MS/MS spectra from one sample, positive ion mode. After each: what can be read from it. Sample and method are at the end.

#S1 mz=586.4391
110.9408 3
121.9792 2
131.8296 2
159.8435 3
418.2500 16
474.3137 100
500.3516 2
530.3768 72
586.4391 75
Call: Unknown. Observed at 15.9 min.

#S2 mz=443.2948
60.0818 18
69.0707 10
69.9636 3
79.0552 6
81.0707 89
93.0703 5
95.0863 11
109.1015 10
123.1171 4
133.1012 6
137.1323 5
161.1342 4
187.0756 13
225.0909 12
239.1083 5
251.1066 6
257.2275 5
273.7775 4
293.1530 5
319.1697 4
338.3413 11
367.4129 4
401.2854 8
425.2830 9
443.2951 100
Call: The ion is C31H39O2+. Likely class: Prenol lipids. Observed at 15.2 min.

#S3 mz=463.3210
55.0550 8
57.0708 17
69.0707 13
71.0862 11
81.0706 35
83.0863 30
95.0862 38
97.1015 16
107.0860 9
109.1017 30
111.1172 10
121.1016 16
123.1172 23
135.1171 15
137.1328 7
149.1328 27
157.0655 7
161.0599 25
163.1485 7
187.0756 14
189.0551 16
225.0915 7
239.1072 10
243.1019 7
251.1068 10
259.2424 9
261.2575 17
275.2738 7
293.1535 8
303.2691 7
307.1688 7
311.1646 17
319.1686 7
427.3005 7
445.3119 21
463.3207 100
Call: Tentative composition C31H43O3+. Likely class: Prenol lipids. Observed at 16.2 min.

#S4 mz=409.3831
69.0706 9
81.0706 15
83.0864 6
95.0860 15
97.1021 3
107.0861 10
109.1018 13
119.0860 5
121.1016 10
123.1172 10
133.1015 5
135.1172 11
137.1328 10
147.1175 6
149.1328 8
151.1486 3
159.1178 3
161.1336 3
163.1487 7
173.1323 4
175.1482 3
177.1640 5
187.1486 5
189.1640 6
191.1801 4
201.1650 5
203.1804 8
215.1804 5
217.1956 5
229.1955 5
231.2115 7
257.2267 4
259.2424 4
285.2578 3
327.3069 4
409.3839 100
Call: Assigned ions: 109.1018 C8H13+, 95.0860 C7H11+, 81.0706 C6H9+. The ion is C30H49+. Observed at 16.1 min.

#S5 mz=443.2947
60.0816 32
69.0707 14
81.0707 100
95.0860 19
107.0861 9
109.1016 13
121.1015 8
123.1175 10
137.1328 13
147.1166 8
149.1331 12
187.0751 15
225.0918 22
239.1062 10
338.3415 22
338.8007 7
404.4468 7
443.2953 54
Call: The ion is C31H39O2+. Likely class: Prenol lipids. Observed at 14.8 min.

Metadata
Source: Halapricum desulfurican
MS platform: Q Exactive
This injection: material: archaeal cells, intact polar lipids; strain: HSR12-1
Study: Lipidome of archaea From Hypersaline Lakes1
Keywords: hypersaline lakes, lipids, archaea, sulfur-respiring haloarchaea
